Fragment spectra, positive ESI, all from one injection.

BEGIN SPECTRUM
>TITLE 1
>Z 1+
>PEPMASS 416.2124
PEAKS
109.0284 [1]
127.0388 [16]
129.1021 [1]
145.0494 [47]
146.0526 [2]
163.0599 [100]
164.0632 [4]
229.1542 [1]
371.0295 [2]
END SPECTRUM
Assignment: Ion C16H34NO11+, likely [M+NH4]+ of C16H30O11; structure open. Observed at 1.6 min.
Annotated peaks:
  m/z 163.0599 C6H11O5+
  m/z 145.0494 C6H9O4+
  m/z 127.0388 C6H7O3+
Possible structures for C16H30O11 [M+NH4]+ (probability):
  CCCCOC1OC(CO)C(OC2OC(CO)C(O)C(O)C2O)C(O)C1O, p=0.09
  CC(C)(C)OC1OC(COC2OC(CO)C(O)C(O)C2O)C(O)C(O)C1O, p=0.04
  other, p=0.87

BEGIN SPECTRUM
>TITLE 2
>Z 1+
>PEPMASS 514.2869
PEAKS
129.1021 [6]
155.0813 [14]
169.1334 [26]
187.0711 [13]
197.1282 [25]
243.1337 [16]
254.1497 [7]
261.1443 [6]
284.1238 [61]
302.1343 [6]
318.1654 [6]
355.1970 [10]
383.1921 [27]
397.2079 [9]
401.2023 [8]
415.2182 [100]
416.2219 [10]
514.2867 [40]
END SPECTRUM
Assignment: Ion C23H40N5O8+, likely [M+H]+ of C23H39N5O8; structure open. Observed at 2.2 min.
Annotated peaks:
  m/z 514.2867 C23H40N5O8+ (precursor)
  m/z 415.2182 C18H31N4O7+ (C5H9NO lost)
  m/z 401.2023 C17H29N4O7+
  m/z 397.2079 C18H29N4O6+
  m/z 383.1921 C17H27N4O6+
  m/z 355.1970 C16H27N4O5+
  m/z 318.1654 C13H24N3O6+
  m/z 302.1343 C12H20N3O6+
  m/z 284.1238 C12H18N3O5+
  m/z 261.1443 C11H21N2O5+
  m/z 254.1497 C12H20N3O3+
  m/z 243.1337 C11H19N2O4+
  m/z 197.1282 C10H17N2O2+
  m/z 187.0711 C7H11N2O4+
  m/z 169.1334 C9H17N2O+
  m/z 155.0813 C7H11N2O2+
  m/z 129.1021 C6H13N2O+

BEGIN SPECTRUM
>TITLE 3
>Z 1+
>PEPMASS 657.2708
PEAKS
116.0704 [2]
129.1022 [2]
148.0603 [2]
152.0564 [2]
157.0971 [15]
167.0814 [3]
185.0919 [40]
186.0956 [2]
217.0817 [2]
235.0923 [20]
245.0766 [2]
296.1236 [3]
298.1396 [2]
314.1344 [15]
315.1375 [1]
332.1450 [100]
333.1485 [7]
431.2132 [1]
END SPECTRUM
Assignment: Ion formula C27H41N6O13+; adduct and structure open. Observed at 1.9 min.
Annotated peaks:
  m/z 314.1344 C13H20N3O6+
  m/z 235.0923 C8H15N2O6+
  m/z 185.0919 C8H13N2O3+
  m/z 157.0971 C7H13N2O2+

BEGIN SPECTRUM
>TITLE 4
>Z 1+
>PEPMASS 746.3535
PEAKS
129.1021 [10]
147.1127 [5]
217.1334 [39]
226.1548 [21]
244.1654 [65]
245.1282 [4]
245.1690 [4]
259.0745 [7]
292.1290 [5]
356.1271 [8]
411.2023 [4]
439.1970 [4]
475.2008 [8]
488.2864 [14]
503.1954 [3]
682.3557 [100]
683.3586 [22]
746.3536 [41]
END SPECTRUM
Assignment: Ion C35H52N7O9S+, likely [M+H]+ of C35H51N7O9S; structure open. Observed at 2.3 min.
Annotated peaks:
  m/z 746.3536 C35H52N7O9S+ (precursor)
  m/z 245.1282 C14H17N2O2+
  m/z 244.1654 C11H22N3O3+
  m/z 226.1548 C11H20N3O2+
  m/z 217.1334 C13H17N2O+
  m/z 147.1127 C6H15N2O2+
  m/z 129.1021 C6H13N2O+
Possible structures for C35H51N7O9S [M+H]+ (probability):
  CS(=O)CCC(NC(=O)C1CCC(=O)N1)C(=O)N1CCCC1C(=O)NC(Cc1ccccc1)C(=O)N1CCCC1C(=O)NC(CCCCN)C(=O)O (in silico), p=0.20
  other, p=0.80

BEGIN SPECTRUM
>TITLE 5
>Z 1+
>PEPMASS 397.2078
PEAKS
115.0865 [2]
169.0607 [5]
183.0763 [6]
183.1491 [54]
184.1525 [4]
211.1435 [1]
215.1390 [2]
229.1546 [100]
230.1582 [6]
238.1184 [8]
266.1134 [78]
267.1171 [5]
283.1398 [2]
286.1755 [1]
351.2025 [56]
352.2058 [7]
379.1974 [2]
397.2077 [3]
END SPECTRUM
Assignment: Ion C18H29N4O6+, likely [M+H]+ of C18H28N4O6; structure open. Observed at 2.3 min.
Annotated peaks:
  m/z 397.2077 C18H29N4O6+ (precursor)
  m/z 351.2025 C17H27N4O4+ (CH2O2 lost)
  m/z 266.1134 C12H16N3O4+
  m/z 238.1184 C11H16N3O3+
  m/z 229.1546 C11H21N2O3+
  m/z 183.1491 C10H19N2O+
  m/z 183.0763 C8H11N2O3+
  m/z 169.0607 C7H9N2O3+
Possible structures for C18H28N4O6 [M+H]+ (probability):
  CCC(C)C(NC(=O)C1CCCN1C(=O)CNC(=O)C1CCC(=O)N1)C(=O)O (in silico), p=0.18
  CC(C)CC(NC(=O)C1CCCN1C(=O)CNC(=O)C1CCC(=O)N1)C(=O)O (in silico), p=0.05
  other, p=0.77

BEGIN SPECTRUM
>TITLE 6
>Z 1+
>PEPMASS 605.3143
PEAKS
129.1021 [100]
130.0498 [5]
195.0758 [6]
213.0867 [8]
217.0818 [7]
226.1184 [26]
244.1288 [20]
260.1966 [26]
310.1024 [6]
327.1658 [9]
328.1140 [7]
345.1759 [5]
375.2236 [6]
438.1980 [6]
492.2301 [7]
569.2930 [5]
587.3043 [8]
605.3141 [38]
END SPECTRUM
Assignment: Ion C25H45N6O11+, likely [M+H]+ of C25H44N6O11; structure open. Observed at 1.7 min.
Annotated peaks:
  m/z 605.3141 C25H45N6O11+ (precursor)
  m/z 587.3043 C25H43N6O10+ (H2O lost)
  m/z 569.2930 C25H41N6O9+ (2 H2O lost)
  m/z 492.2301 C19H34N5O10+
  m/z 438.1980 C18H32NO11+
  m/z 375.2236 C16H31N4O6+
  m/z 328.1140 C13H18N3O7+
  m/z 310.1024 C13H16N3O6+
  m/z 260.1966 C12H26N3O3+
  m/z 244.1288 C10H18N3O4+
  m/z 226.1184 C10H16N3O3+
  m/z 217.0818 C8H13N2O5+
  m/z 213.0867 C9H13N2O4+
  m/z 195.0758 C9H11N2O3+
  m/z 130.0498 C5H8NO3+
  m/z 129.1021 C6H13N2O+

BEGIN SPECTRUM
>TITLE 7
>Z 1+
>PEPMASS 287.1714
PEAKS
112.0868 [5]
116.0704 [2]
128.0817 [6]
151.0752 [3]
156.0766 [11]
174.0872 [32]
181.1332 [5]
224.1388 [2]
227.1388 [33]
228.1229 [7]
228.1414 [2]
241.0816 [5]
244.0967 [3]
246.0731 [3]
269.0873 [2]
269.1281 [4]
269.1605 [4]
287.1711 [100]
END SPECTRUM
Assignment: Ion C12H23N4O4+, likely [M+H]+ of C12H22N4O4; structure open. Observed at 2.1 min.
Annotated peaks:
  m/z 287.1711 C12H23N4O4+ (precursor)
  m/z 269.1605 C12H21N4O3+ (H2O lost)
  m/z 228.1229 C11H18NO4+ (CH5N3 lost)
  m/z 227.1388 C11H19N2O3+ (CH4N2O lost)
  m/z 224.1388 C11H18N3O2+ (CH5NO2 lost)
  m/z 181.1332 C10H17N2O+
  m/z 174.0872 C6H12N3O3+
  m/z 156.0766 C6H10N3O2+
  m/z 151.0752 C9H11O2+
  m/z 128.0817 C5H10N3O+
  m/z 116.0704 C5H10NO2+
  m/z 112.0868 C5H10N3+

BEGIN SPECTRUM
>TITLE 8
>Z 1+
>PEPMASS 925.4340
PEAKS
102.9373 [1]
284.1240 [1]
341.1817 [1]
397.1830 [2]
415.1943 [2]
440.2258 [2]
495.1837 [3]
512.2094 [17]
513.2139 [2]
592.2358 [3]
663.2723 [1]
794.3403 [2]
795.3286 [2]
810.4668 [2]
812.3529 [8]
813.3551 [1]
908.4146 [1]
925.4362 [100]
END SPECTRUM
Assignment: Unassigned. Observed at 2.3 min.

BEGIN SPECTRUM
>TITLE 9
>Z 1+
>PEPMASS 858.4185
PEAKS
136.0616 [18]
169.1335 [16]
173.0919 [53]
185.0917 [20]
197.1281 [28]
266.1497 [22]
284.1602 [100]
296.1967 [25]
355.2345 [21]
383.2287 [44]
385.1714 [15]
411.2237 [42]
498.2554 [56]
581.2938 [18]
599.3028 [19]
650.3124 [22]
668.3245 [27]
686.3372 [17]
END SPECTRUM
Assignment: No confident match or formula. Observed at 1.9 min.

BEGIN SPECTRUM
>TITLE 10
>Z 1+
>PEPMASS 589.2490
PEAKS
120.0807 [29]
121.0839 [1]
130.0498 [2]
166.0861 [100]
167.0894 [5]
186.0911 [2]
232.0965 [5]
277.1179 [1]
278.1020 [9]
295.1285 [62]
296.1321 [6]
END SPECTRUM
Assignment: Ion formula C28H37N4O10+; adduct and structure open. Observed at 1.6 min.
Annotated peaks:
  m/z 295.1285 C14H19N2O5+
  m/z 278.1020 C14H16NO5+
  m/z 232.0965 C13H14NO3+
  m/z 166.0861 C9H12NO2+
  m/z 120.0807 C8H10N+

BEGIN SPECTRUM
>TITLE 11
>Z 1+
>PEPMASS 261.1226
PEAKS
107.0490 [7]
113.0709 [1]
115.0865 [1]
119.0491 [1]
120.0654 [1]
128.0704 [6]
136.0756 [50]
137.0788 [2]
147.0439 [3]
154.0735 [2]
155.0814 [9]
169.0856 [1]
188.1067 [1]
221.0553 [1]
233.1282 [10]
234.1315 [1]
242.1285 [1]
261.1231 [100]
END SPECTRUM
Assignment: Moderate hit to cyclo(tyrosyl-prolyl), O=C1NC(Cc2ccc(O)cc2)C(=O)N2CCCC12; C14H16N2O3 as [M+H]+. The formula is firmer than the structure. Observed at 1.6 min.
Annotated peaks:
  m/z 261.1231 C14H17N2O3+ (precursor)
  m/z 233.1282 C13H17N2O2+ (CO lost)
  m/z 188.1067 C12H14NO+ (C2H3NO2 lost)
  m/z 155.0814 C7H11N2O2+
  m/z 147.0439 C9H7O2+
  m/z 136.0756 C8H10NO+
  m/z 119.0491 C8H7O+
  m/z 113.0709 C5H9N2O+
  m/z 107.0490 C7H7O+

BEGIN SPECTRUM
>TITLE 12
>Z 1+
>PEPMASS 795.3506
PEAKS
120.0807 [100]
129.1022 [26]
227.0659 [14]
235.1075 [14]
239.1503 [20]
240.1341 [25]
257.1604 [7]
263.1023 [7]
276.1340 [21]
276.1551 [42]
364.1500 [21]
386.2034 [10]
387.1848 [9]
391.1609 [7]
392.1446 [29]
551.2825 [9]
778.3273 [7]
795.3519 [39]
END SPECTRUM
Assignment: Ion C34H51N8O14+, likely [M+H]+ of C34H50N8O14; structure open. Observed at 1.7 min.
Annotated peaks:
  m/z 795.3519 C34H51N8O14+ (precursor)
  m/z 778.3273 C34H48N7O14+ (NH3 lost)
  m/z 276.1551 C11H22N3O5+
  m/z 276.1340 C14H18N3O3+
  m/z 263.1023 C13H15N2O4+
  m/z 257.1604 C11H21N4O3+
  m/z 240.1341 C11H18N3O3+
  m/z 239.1503 C11H19N4O2+
  m/z 235.1075 C12H15N2O3+
  m/z 227.0659 C9H11N2O5+
  m/z 129.1022 C6H13N2O+
  m/z 120.0807 C8H10N+

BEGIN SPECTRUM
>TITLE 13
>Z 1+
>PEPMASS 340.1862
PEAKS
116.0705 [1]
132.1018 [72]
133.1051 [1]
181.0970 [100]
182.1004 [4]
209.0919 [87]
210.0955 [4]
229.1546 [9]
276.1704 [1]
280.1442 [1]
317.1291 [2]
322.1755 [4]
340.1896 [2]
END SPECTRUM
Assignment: Ion C16H26N3O5+, likely [M+H]+ of C16H25N3O5; structure open. Observed at 2.3 min.
Annotated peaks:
  m/z 340.1896 C16H26N3O5+ (precursor)
  m/z 229.1546 C11H21N2O3+
  m/z 209.0919 C10H13N2O3+
  m/z 181.0970 C9H13N2O2+
  m/z 132.1018 C6H14NO2+
Possible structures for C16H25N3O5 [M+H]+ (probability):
  CCC(C)C(NC(=O)C1CCCN1C(=O)C1CCC(=O)N1)C(=O)O (in silico), p=0.07
  CC(C)CC(NC(=O)C1CCCN1C(=O)C1CCC(=O)N1)C(=O)O (in silico), p=0.04
  other, p=0.89

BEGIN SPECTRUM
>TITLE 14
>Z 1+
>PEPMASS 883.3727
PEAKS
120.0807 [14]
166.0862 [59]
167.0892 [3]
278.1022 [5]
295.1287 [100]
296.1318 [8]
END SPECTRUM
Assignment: No confident match or formula. Observed at 1.6 min.

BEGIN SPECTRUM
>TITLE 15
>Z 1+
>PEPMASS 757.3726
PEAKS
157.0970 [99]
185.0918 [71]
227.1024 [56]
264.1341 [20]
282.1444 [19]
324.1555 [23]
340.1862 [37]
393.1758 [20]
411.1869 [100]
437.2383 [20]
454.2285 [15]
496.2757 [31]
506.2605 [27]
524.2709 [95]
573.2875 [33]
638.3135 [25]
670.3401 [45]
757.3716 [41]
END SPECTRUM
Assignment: Ion C32H53N8O13+, likely [M+H]+ of C32H52N8O13; structure open. Observed at 2.0 min.
Annotated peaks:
  m/z 757.3716 C32H53N8O13+ (precursor)
  m/z 670.3401 C29H48N7O11+ (C3H5NO2 lost)
  m/z 638.3135 C28H44N7O10+
  m/z 282.1444 C13H20N3O4+
  m/z 264.1341 C13H18N3O3+
  m/z 227.1024 C10H15N2O4+
  m/z 185.0918 C8H13N2O3+
  m/z 157.0970 C7H13N2O2+

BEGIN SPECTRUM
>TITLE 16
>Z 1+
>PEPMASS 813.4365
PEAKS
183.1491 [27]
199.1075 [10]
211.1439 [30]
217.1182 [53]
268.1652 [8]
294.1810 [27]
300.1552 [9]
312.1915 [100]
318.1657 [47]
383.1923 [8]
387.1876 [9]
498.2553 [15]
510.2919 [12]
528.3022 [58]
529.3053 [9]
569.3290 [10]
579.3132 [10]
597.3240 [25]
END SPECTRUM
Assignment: Ion C36H61N8O13+, likely [M+H]+ of C36H60N8O13; structure open. Observed at 2.5 min.
Annotated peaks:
  m/z 294.1810 C15H24N3O3+
  m/z 268.1652 C13H22N3O3+
  m/z 217.1182 C9H17N2O4+
  m/z 211.1439 C11H19N2O2+
  m/z 199.1075 C9H15N2O3+
  m/z 183.1491 C10H19N2O+

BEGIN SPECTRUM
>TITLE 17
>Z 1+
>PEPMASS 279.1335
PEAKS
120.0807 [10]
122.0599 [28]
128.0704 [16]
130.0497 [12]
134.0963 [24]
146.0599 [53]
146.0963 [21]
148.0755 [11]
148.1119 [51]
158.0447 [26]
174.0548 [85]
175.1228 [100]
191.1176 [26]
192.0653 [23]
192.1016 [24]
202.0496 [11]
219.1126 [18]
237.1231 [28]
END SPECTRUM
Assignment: Ion C14H19N2O4+, likely [M+H]+ of C14H18N2O4; structure open. Observed at 2.3 min.
Annotated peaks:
  m/z 237.1231 C12H17N2O3+ (C2H2O lost)
  m/z 219.1126 C12H15N2O2+ (C2H4O2 lost)
  m/z 202.0496 C11H8NO3+ (C3H11NO lost)
  m/z 192.1016 C11H14NO2+ (C3H5NO2 lost)
  m/z 192.0653 C10H10NO3+ (C4H9NO lost)
  m/z 191.1176 C11H15N2O+ (C3H4O3 lost)
  m/z 175.1228 C11H15N2+
  m/z 174.0548 C10H8NO2+
  m/z 158.0447 C6H8NO4+
  m/z 148.1119 C10H14N+
  m/z 148.0755 C9H10NO+
  m/z 146.0963 C10H12N+
  m/z 146.0599 C9H8NO+
  m/z 134.0963 C9H12N+
  m/z 130.0497 C5H8NO3+
  m/z 128.0704 C6H10NO2+
  m/z 122.0599 C7H8NO+
  m/z 120.0807 C8H10N+

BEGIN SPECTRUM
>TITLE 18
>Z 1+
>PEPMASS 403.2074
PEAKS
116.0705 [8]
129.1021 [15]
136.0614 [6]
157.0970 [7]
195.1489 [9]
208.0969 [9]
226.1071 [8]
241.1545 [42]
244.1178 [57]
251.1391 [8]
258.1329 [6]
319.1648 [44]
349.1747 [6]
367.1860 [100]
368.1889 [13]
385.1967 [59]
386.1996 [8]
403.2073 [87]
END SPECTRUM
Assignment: Ion C18H31N2O8+, likely [M+H]+ of C18H30N2O8; structure open. Observed at 2.2 min.
Annotated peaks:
  m/z 403.2073 C18H31N2O8+ (precursor)
  m/z 385.1967 C18H29N2O7+ (H2O lost)
  m/z 367.1860 C18H27N2O6+ (2 H2O lost)
  m/z 349.1747 C18H25N2O5+ (3 H2O lost)
  m/z 319.1648 C17H23N2O4+ (CH8O4 lost)
  m/z 258.1329 C12H20NO5+
  m/z 251.1391 C13H19N2O3+
  m/z 244.1178 C11H18NO5+
  m/z 241.1545 C12H21N2O3+
  m/z 226.1071 C11H16NO4+
  m/z 208.0969 C11H14NO3+
  m/z 195.1489 C11H19N2O+
  m/z 157.0970 C7H13N2O2+
  m/z 136.0614 C4H10NO4+
  m/z 129.1021 C6H13N2O+
  m/z 116.0705 C5H10NO2+

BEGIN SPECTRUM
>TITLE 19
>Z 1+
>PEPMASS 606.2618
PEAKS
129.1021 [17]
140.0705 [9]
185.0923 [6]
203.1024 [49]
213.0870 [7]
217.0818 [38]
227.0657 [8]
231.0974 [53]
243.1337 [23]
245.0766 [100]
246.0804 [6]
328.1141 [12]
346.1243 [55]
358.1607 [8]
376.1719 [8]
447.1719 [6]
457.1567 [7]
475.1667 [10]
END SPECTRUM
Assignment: Ion C24H40N5O13+, likely [M+H]+ of C24H39N5O13; structure open. Observed at 1.7 min.
Annotated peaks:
  m/z 475.1667 C18H27N4O11+
  m/z 457.1567 C18H25N4O10+
  m/z 447.1719 C17H27N4O10+
  m/z 376.1719 C15H26N3O8+
  m/z 358.1607 C15H24N3O7+
  m/z 346.1243 C13H20N3O8+
  m/z 328.1141 C13H18N3O7+
  m/z 245.0766 C9H13N2O6+
  m/z 243.1337 C11H19N2O4+
  m/z 231.0974 C9H15N2O5+
  m/z 227.0657 C9H11N2O5+
  m/z 217.0818 C8H13N2O5+
  m/z 213.0870 C9H13N2O4+
  m/z 203.1024 C8H15N2O4+
  m/z 185.0923 C8H13N2O3+
  m/z 140.0705 C7H10NO2+
  m/z 129.1021 C6H13N2O+
Possible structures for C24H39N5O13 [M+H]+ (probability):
  CCC(C)C(NC(=O)C(CCC(=O)O)NC(=O)C(CC(=O)O)NC(=O)C(CCC(=O)O)NC(=O)C(N)C(C)O)C(=O)O (in silico), p=0.06
  CC(C)CC(NC(=O)C(CCC(=O)O)NC(=O)C(CC(=O)O)NC(=O)C(CCC(=O)O)NC(=O)C(N)C(C)O)C(=O)O (in silico), p=0.04
  other, p=0.90

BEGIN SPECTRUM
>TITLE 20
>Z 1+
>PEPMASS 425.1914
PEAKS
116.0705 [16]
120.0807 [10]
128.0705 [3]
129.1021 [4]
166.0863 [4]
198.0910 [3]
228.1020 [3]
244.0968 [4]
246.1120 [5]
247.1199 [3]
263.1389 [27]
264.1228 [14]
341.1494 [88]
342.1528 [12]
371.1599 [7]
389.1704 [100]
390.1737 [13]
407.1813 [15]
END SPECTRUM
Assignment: Ion C20H29N2O8+, likely [M+H]+ of C20H28N2O8; structure open. Class: Carboxylic acids and derivatives. Observed at 2.1 min.
Annotated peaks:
  m/z 407.1813 C20H27N2O7+ (H2O lost)
  m/z 389.1704 C20H25N2O6+ (2 H2O lost)
  m/z 371.1599 C20H23N2O5+ (3 H2O lost)
  m/z 341.1494 C19H21N2O4+ (CH8O4 lost)
  m/z 264.1228 C14H18NO4+
  m/z 263.1389 C14H19N2O3+
  m/z 246.1120 C14H16NO3+
  m/z 120.0807 C8H10N+
  m/z 116.0705 C5H10NO2+
Possible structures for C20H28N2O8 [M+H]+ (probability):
  O=C(CNC(Cc1ccccc1)C(=O)N1CCCC1C(=O)O)C(O)C(O)C(O)CO (in silico), p=0.16
  O=C(O)C1CCCN1C(=O)C(Cc1ccccc1)NCC1(O)OC(CO)C(O)C1O (in silico), p=0.03
  other, p=0.81

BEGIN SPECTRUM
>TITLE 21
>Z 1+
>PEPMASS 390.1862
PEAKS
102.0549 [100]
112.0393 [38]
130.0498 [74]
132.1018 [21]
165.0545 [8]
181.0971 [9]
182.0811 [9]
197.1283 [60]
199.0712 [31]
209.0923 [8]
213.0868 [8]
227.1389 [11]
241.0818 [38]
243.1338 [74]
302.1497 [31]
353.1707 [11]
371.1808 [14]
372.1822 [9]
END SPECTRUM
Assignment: Ion C16H28N3O8+, likely [M+H]+ of C16H27N3O8; structure open. Observed at 1.9 min.
Annotated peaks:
  m/z 243.1338 C11H19N2O4+
  m/z 241.0818 C10H13N2O5+
  m/z 227.1389 C11H19N2O3+
  m/z 213.0868 C9H13N2O4+
  m/z 209.0923 C10H13N2O3+
  m/z 199.0712 C8H11N2O4+
  m/z 197.1283 C10H17N2O2+
  m/z 182.0811 C9H12NO3+
  m/z 181.0971 C9H13N2O2+
  m/z 165.0545 C9H9O3+
  m/z 132.1018 C6H14NO2+
  m/z 130.0498 C5H8NO3+
  m/z 112.0393 C5H6NO2+
  m/z 102.0549 C4H8NO2+

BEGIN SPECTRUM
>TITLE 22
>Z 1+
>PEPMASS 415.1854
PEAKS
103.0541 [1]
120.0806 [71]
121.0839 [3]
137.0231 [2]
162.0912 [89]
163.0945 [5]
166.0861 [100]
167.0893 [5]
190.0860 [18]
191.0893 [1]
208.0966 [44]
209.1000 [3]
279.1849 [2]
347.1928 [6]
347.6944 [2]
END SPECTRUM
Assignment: Ion formula C22H27N2O6+; adduct and structure open. Observed at 2.6 min.
Annotated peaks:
  m/z 208.0966 C11H14NO3+
  m/z 190.0860 C11H12NO2+
  m/z 166.0861 C9H12NO2+
  m/z 162.0912 C10H12NO+
  m/z 120.0806 C8H10N+
Possible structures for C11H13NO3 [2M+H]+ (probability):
  N-acetylphenylalanine, CC(=O)NC(Cc1ccccc1)C(=O)O, p=0.30
  other, p=0.70

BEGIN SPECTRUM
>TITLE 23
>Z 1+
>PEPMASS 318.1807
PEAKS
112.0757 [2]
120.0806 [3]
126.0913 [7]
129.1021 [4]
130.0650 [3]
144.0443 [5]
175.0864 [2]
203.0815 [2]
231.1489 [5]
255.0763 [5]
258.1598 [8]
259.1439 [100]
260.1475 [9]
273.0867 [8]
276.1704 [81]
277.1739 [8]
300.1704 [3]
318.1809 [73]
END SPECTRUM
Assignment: Ion C17H24N3O3+, likely [M+H]+ of C17H23N3O3; structure open. Observed at 2.4 min.
Annotated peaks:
  m/z 318.1809 C17H24N3O3+ (precursor)
  m/z 276.1704 C15H22N3O2+ (C2H2O lost)
  m/z 259.1439 C15H19N2O2+ (C2H5NO lost)
  m/z 258.1598 C15H20N3O+ (C2H4O2 lost)
  m/z 231.1489 C14H19N2O+ (C3H5NO2 lost)
  m/z 144.0443 C9H6NO+
  m/z 126.0913 C7H12NO+
Possible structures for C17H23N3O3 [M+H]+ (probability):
  CC(=O)NCCCCC1NC(=O)C(Cc2ccccc2)NC1=O (in silico), p=0.17
  other, p=0.83

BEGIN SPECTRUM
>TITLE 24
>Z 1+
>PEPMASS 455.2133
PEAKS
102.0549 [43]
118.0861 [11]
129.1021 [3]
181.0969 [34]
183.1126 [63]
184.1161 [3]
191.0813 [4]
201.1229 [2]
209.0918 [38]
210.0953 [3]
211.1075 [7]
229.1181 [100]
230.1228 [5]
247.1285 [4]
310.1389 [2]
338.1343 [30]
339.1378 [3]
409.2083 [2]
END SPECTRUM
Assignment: Ion formula C20H31N4O8+; adduct and structure open. Observed at 2.2 min.
Annotated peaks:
  m/z 338.1343 C15H20N3O6+
  m/z 229.1181 C10H17N2O4+
  m/z 211.1075 C10H15N2O3+
  m/z 209.0918 C10H13N2O3+
  m/z 183.1126 C9H15N2O2+
  m/z 181.0969 C9H13N2O2+
  m/z 118.0861 C5H12NO2+
  m/z 102.0549 C4H8NO2+

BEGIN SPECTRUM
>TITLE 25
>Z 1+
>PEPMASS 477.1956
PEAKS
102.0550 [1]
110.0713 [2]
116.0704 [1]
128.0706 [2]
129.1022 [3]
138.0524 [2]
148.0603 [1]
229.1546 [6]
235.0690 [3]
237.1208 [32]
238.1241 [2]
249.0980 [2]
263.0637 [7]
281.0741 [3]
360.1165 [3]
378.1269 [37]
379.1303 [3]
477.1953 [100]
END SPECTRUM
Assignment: Ion C20H30N4NaO8+, likely [M+Na]+ of C20H30N4O8; structure open. Observed at 1.8 min.
Annotated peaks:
  m/z 477.1953 C20H30N4NaO8+ (precursor)
  m/z 378.1269 C15H21N3NaO7+ (C5H9NO lost)
  m/z 360.1165 C15H19N3NaO6+
  m/z 237.1208 C10H18N2NaO3+
  m/z 235.0690 C9H12N2NaO4+
  m/z 229.1546 C11H21N2O3+
  m/z 138.0524 C5H9NNaO2+
  m/z 129.1022 C6H13N2O+
  m/z 128.0706 C6H10NO2+
  m/z 110.0713 C5H8N3+
Possible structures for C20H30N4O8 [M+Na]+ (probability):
  CC(C)C(NC(=O)C1CCCN1C(=O)C(CCC(=O)O)NC(=O)C1CCC(=O)N1)C(=O)O (in silico), p=0.17
  other, p=0.83

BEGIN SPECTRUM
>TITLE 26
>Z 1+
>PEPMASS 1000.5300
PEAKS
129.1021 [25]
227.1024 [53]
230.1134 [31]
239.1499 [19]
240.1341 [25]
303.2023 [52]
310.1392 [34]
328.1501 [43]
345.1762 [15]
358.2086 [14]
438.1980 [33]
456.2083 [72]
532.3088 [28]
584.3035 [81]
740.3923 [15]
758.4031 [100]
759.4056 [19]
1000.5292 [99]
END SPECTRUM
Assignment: Unknown. Observed at 2.4 min.

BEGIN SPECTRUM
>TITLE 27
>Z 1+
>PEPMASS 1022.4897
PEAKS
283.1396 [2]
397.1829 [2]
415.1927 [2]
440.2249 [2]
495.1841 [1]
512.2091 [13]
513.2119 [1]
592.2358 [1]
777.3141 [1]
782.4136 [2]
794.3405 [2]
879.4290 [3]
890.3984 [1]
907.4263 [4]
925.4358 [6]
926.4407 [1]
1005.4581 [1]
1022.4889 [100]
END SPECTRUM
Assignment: Unassigned. Observed at 2.5 min.

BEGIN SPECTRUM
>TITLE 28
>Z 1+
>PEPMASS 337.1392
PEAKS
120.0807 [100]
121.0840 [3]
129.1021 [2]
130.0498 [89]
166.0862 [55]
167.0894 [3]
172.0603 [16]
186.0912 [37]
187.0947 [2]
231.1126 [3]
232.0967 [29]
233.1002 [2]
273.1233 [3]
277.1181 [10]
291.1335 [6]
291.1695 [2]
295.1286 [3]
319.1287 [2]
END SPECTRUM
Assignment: Ion C16H21N2O6+, likely [M+H]+ of C16H20N2O6; structure open. Observed at 2.5 min.
Annotated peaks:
  m/z 291.1335 C15H19N2O4+ (CH2O2 lost)
  m/z 277.1181 C14H17N2O4+ (C2H4O2 lost)
  m/z 232.0967 C13H14NO3+
  m/z 186.0912 C12H12NO+
  m/z 172.0603 C7H10NO4+
  m/z 166.0862 C9H12NO2+
  m/z 130.0498 C5H8NO3+
  m/z 120.0807 C8H10N+
Possible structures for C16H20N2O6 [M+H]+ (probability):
  CC(=O)NC(CCC(=O)NC(Cc1ccccc1)C(=O)O)C(=O)O (in silico), p=0.19
  other, p=0.81

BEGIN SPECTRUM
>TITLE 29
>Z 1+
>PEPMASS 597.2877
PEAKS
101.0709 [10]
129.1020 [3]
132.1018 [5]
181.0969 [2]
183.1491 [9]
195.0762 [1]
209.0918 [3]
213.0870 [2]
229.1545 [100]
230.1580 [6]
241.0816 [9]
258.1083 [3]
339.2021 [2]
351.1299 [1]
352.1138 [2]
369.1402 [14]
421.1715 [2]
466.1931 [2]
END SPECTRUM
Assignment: Ion C26H41N6O10+, likely [M+H]+ of C26H40N6O10; structure open. Observed at 2.2 min.
Annotated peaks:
  m/z 369.1402 C15H21N4O7+
  m/z 241.0816 C10H13N2O5+
  m/z 229.1545 C11H21N2O3+
  m/z 183.1491 C10H19N2O+
  m/z 132.1018 C6H14NO2+
  m/z 101.0709 C4H9N2O+
Possible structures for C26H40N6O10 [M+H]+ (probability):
  CCC(C)C(NC(=O)C1CCCN1C(=O)C(CCC(N)=O)NC(=O)C(CCC(=O)O)NC(=O)C1CCC(=O)N1)C(=O)O (in silico), p=0.11
  CC(C)CC(NC(=O)C1CCCN1C(=O)C(CCC(N)=O)NC(=O)C(CCC(=O)O)NC(=O)C1CCC(=O)N1)C(=O)O (in silico), p=0.03
  other, p=0.86

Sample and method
Organism or sample type: Streptomyces sp.
Acquired on: Q Exactive
Extract: methanol
Method: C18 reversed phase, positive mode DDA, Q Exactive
Time: 14 days
Medium: ISP-2 agar
Material: culture extract
Title: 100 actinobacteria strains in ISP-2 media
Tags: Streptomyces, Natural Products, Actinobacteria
